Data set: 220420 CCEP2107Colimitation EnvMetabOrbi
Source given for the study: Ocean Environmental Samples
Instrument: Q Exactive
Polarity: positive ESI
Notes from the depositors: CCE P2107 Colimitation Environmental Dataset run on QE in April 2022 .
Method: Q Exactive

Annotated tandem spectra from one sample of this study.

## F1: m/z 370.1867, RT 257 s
[87.0442,69.5%] [C4H7O2+] [89.0598,25.0%] [C4H9O2+] [101.0598,5.2%] [C5H9O2+] [103.0391,100.0%] [C4H7O3+] [103.0754,5.6%] [C5H11O2+]
[113.0598,16.1%] [C6H9O2+] [117.0547,37.3%] [C5H9O3+] [127.0755,5.3%] [C7H11O2+] [129.0910,4.8%] [C7H13O2+] [131.0705,8.4%] [C6H11O3+]
[133.0860,33.5%] [C6H13O3+] [147.0655,5.8%] [C6H11O4+] [175.0969,18.0%] [C8H15O4+] [187.1118,3.8%] [219.1224,19.0%] [C10H19O5+]
[221.1381,5.9%] [C10H21O5+] [229.1225,6.7%] [C15H17O2+] [243.1385,6.5%] [C16H19O2+] [247.1333,4.0%] [249.1335,13.7%] [C11H21O6+]
[257.1175,4.5%] [C16H17O3+] [271.1336,9.6%] [C17H19O3+ (CH9NO4 lost)] [275.1289,5.4%] [C16H19O4+ (C2H9NO3 lost)] [277.1652,10.9%] [C13H25O6+ (C5H3NO lost)] [289.1083,4.1%] [C16H17O5+ (C2H11NO2 lost)]
[289.1441,13.9%] [C17H21O4+ (CH7NO3 lost)] [299.1287,7.3%] [C18H19O4+ (H9NO3 lost)] [307.1182,5.3%] [C16H19O6+ (C2H9NO lost)] [307.1525,4.4%] [307.1777,4.4%]
[317.1393,21.1%] [C18H21O5+ (2 H2O + NH3 lost)] [317.1756,5.5%] [335.1126,9.3%] [335.1502,30.5%] [C18H23O6+ (H2O + NH3 lost)] [353.1235,9.6%]
[353.1611,25.9%]
Interpretation: Ion C18H28NO7+, likely [M+NH4]+ of C18H24O7; structure open. Estimated probability 0.98.

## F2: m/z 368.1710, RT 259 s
[157.1015,8.8%] [C12H13+] [173.0961,7.8%] [C12H13O+] [199.1123,9.4%] [C14H15O+] [201.0921,8.0%] [C13H13O2+] [203.1062,11.3%] [C13H15O2+]
[213.1277,9.2%] [C15H17O+] [215.1070,8.9%] [C14H15O2+] [217.1229,8.6%] [C14H17O2+] [225.1280,8.0%] [C16H17O+] [227.1068,9.4%] [C15H15O2+]
[229.1227,8.0%] [C15H17O2+] [231.1020,8.9%] [C14H15O3+] [241.1231,13.2%] [C16H17O2+] [243.1387,14.8%] [C16H19O2+] [245.1170,13.2%] [C15H17O3+]
[259.1338,13.2%] [C16H19O3+] [269.1178,15.6%] [C17H17O3+ (CH9NO4 lost)] [269.1537,13.0%] [271.1329,8.8%] [C17H19O3+ (CH7NO4 lost)] [273.1108,8.6%]
[287.1280,35.2%] [C17H19O4+ (CH7NO3 lost)] [287.1639,15.8%] [289.1436,8.1%] [C17H21O4+ (CH5NO3 lost)] [291.1265,7.8%] [297.1122,9.2%] [C18H17O4+ (H9NO3 lost)]
[297.1482,10.3%] [305.1395,31.6%] [C17H21O5+ (CH5NO2 lost)] [305.1757,8.2%] [315.1229,41.4%] [C18H19O5+ (2 H2O + NH3 lost)] [315.1597,24.3%]
[333.1339,85.4%] [C18H21O6+ (H2O + NH3 lost)] [333.1704,35.5%] [350.1615,16.2%] [351.1449,100.0%] [C18H23O7+ (NH3 lost)] [351.1813,19.0%]
[368.1718,31.0%] [C18H26NO7+ precursor]
Interpretation: Composition C18H26NO7+; not identified further. Estimated probability 1.00.

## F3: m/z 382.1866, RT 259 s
[125.0598,8.5%] [C7H9O2+] [157.1009,8.6%] [C12H13+] [171.1170,8.6%] [C13H15+] [173.0959,9.0%] [C12H13O+] [185.0960,8.3%] [C13H13O+]
[203.1071,8.9%] [C13H15O2+] [213.1281,10.3%] [C15H17O+] [215.1073,9.0%] [C14H15O2+] [227.1069,9.4%] [227.1432,8.1%] [C16H19O+]
[229.1230,8.3%] [C15H17O2+] [241.1228,14.1%] [C16H17O2+] [255.1385,17.1%] [C17H19O2+] [257.1192,8.8%] [257.1516,8.4%]
[259.1345,10.3%] [265.1231,8.8%] [C18H17O2+] [269.1173,9.1%] [C17H17O3+] [273.1490,14.9%] [C17H21O3+] [283.1331,25.0%] [C18H19O3+ (CH9NO4 lost)]
[285.1494,10.6%] [C18H21O3+ (CH7NO4 lost)] [287.1288,12.7%] [C17H19O4+ (C2H9NO3 lost)] [301.1076,12.5%] [C17H17O5+ (C2H11NO2 lost)] [301.1440,45.6%] [C18H21O4+ (CH7NO3 lost)] [311.1279,14.6%] [C19H19O4+ (H9NO3 lost)]
[319.1180,15.7%] [C17H19O6+ (C2H9NO lost)] [319.1552,31.5%] [C18H23O5+ (CH5NO2 lost)] [329.1386,54.7%] [C19H21O5+ (2 H2O + NH3 lost)] [329.1748,14.6%] [347.1126,24.2%]
[347.1499,100.0%] [C19H23O6+ (H2O + NH3 lost)] [347.1846,10.3%] [364.1786,12.0%] [365.1228,29.1%] [365.1613,96.3%]
[382.1826,47.0%] [C19H28NO7+ precursor]
Interpretation: Ion C19H28NO7+, likely [M+NH4]+ of C19H24O7; structure open. Estimated probability 0.96.

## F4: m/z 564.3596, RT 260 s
[81.0695,1.2%] [83.0492,1.8%] [87.0443,12.0%] [C4H7O2+] [89.0599,100.0%] [C4H9O2+] [93.0701,1.8%]
[95.0491,2.9%] [95.0854,2.2%] [99.0442,1.8%] [105.0542,1.2%] [107.0852,1.4%]
[109.0648,3.4%] [111.0439,1.8%] [113.0599,1.9%] [117.0907,2.5%] [C6H13O2+] [121.0651,1.6%]
[131.0706,5.7%] [C6H11O3+] [133.0861,69.0%] [C6H13O3+] [135.0806,2.7%] [137.0601,2.1%] [145.1752,1.3%]
[175.0967,1.8%] [C8H15O4+] [177.1126,14.6%] [C8H17O4+] [179.0694,1.8%] [184.0733,2.8%] [221.1381,3.9%] [C10H21O5+]
[236.0745,1.6%] [241.1055,2.4%] [283.1734,1.9%] [286.0136,1.6%] [319.1215,1.6%]
[464.9577,1.6%] [529.2087,1.6%] [546.2223,2.2%] [547.3352,6.3%]
Interpretation: C24H50O13, [M+NH4]+: dodecaethylene glycol or an isomer (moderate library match). OCCOCCOCCOCCOCCOCCOCCOCCOCCOCCOCCOCCO. Belongs to Organooxygen compounds.

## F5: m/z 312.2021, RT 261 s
[87.0443,35.4%] [C4H7O2+] [87.0807,2.5%] [89.0599,29.8%] [C4H9O2+] [99.0442,3.9%] [101.0599,99.2%] [C5H9O2+]
[103.0391,100.0%] [C4H7O3+] [103.0754,3.4%] [113.0598,38.6%] [C6H9O2+] [117.0547,30.6%] [C5H9O3+] [131.0704,16.6%] [C6H11O3+]
[133.0861,12.7%] [C6H13O3+] [145.0863,2.8%] [149.0961,2.0%] [159.1172,1.9%] [161.0808,5.3%] [C7H13O4+]
[171.1172,1.9%] [175.0964,6.4%] [177.1120,8.1%] [C8H17O4+] [195.1218,2.1%] [203.1069,2.4%]
[213.1270,2.0%] [217.1227,2.8%] [231.1023,3.7%] [231.1382,4.3%] [249.1123,4.8%]
[249.1488,2.0%] [259.0972,2.3%] [259.1331,5.1%] [263.1497,15.5%] [C12H23O6+ (CH7NO lost)] [277.1071,8.2%]
[277.1430,11.4%] [294.1325,3.5%] [294.1703,2.7%] [295.1224,11.5%] [295.1505,5.4%]
[295.1743,10.3%]
Interpretation: Ion C13H30NO7+, likely [M+NH4]+ of C13H26O7; structure open. Estimated probability 0.94.

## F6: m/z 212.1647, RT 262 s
[79.0544,4.5%] [C6H7+] [81.0702,7.6%] [C6H9+] [83.0857,3.0%] [85.0650,3.3%] [87.0443,10.5%] [C4H7O2+]
[91.0544,4.7%] [C7H7+] [93.0700,8.3%] [C7H9+] [95.0856,5.8%] [C7H11+] [97.0650,100.0%] [C6H9O+] [97.1013,4.1%] [C7H13+]
[107.0856,11.1%] [C8H11+] [109.1014,21.0%] [C8H13+] [111.0442,6.3%] [C6H7O2+] [121.1016,3.9%] [125.0963,5.6%] [C8H13O+ (C4H9NO lost)]
[131.0857,3.8%] [133.1012,4.4%] [C10H13+ (C2H9NO2 lost)] [135.0804,5.0%] [C9H11O+ (C3H11NO lost)] [135.1168,5.5%] [C10H15+ (C2H7NO2 lost)] [149.0963,5.9%] [C10H13O+ (C2H9NO lost)]
[149.1327,6.7%] [C11H17+ (CH5NO2 lost)] [152.1066,4.3%] [C9H14NO+ (C3H8O lost)] [153.0912,5.1%] [C9H13O2+ (C3H9N lost)] [159.1168,6.0%] [C12H15+ (2 H2O + NH3 lost)] [166.1227,3.5%]
[167.1070,3.8%] [170.1171,3.4%] [176.1075,2.9%] [177.0913,9.6%] [177.1275,10.3%] [C12H17O+ (H2O + NH3 lost)]
[180.1016,4.1%] [194.1174,8.7%] [194.1534,3.5%] [195.1019,15.2%] [195.1382,49.1%] [C12H19O2+ (NH3 lost)]
[212.1651,70.3%] [C12H22NO2+ precursor]
Interpretation: Composition C12H22NO2+; not identified further. Estimated probability 0.99.

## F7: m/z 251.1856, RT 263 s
[81.0701,4.8%] [C6H9+] [91.0544,4.7%] [C7H7+] [93.0700,3.8%] [95.0493,4.9%] [C6H7O+] [96.0446,3.6%]
[99.0806,6.1%] [C6H11O+] [107.0856,5.2%] [C8H11+] [109.1013,7.1%] [C8H13+] [117.0912,100.0%] [C6H13O2+] [119.0856,4.0%]
[121.1013,12.3%] [C9H13+] [123.0807,4.4%] [C8H11O+] [124.0759,6.6%] [131.0856,4.7%] [C10H11+] [133.1013,4.0%] [C10H13+]
[135.0809,4.2%] [C9H11O+] [135.1016,3.8%] [135.1172,4.1%] [C10H15+] [138.0916,12.2%] [145.1013,5.8%]
[159.1170,4.3%] [163.1120,4.5%] [C11H15O+ (CH12O4 lost)] [173.0962,5.4%] [175.1333,16.3%] [C9H19O3+ (C3H8O2 lost)] [177.0904,4.6%]
[187.1121,5.4%] [191.1057,6.9%] [193.1433,5.0%] [C9H21O4+ (C3H6O lost)] [205.1228,4.6%] [206.1180,12.0%]
[215.1071,4.8%] [219.1135,6.2%] [219.1497,4.0%] [233.1188,8.5%] [234.1124,11.7%]
[251.1820,37.2%]
Interpretation: Ion C12H27O5+, likely [M+H]+ of C12H26O5; structure open. Class: Organooxygen compounds. Estimated probability 0.96.

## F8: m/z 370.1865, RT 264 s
[89.0598,8.9%] [C4H9O2+] [99.0443,8.5%] [C5H7O2+] [117.0547,8.9%] [C5H9O3+] [133.0862,11.2%] [C6H13O3+] [157.1013,8.6%] [C12H13+]
[159.1170,8.7%] [C12H15+] [161.0956,8.5%] [C11H13O+] [171.1165,9.8%] [C13H15+] [187.1117,8.9%] [C13H15O+] [201.1274,9.8%] [C14H17O+]
[203.1063,10.8%] [C13H15O2+] [211.1124,9.1%] [C15H15O+] [215.1064,11.0%] [215.1424,9.0%] [C15H19O+] [229.1226,20.7%] [C15H17O2+]
[243.1382,18.9%] [C16H19O2+] [245.1535,9.3%] [C16H21O2+] [247.1335,11.4%] [C15H19O3+] [253.1227,8.5%] [C17H17O2+] [257.1180,13.1%] [C16H17O3+]
[261.1134,9.2%] [C15H17O4+] [261.1483,10.6%] [C16H21O3+] [271.1331,31.6%] [C17H19O3+ (CH9NO4 lost)] [273.1487,10.0%] [C17H21O3+ (CH7NO4 lost)] [275.1285,12.8%] [C16H19O4+ (C2H9NO3 lost)]
[289.1079,8.5%] [C16H17O5+ (C2H11NO2 lost)] [289.1437,38.9%] [C17H21O4+ (CH7NO3 lost)] [299.1281,21.1%] [C18H19O4+ (H9NO3 lost)] [307.1178,12.0%] [C16H19O6+ (C2H9NO lost)] [307.1544,20.9%] [C17H23O5+ (CH5NO2 lost)]
[317.1389,64.6%] [C18H21O5+ (2 H2O + NH3 lost)] [317.1750,11.7%] [335.1122,22.7%] [335.1495,100.0%] [C18H23O6+ (H2O + NH3 lost)] [353.1230,20.5%]
[353.1604,65.2%] [C18H25O7+ (NH3 lost)]
Interpretation: Ion C18H28NO7+, likely [M+NH4]+ of C18H24O7; structure open. Estimated probability 0.98.
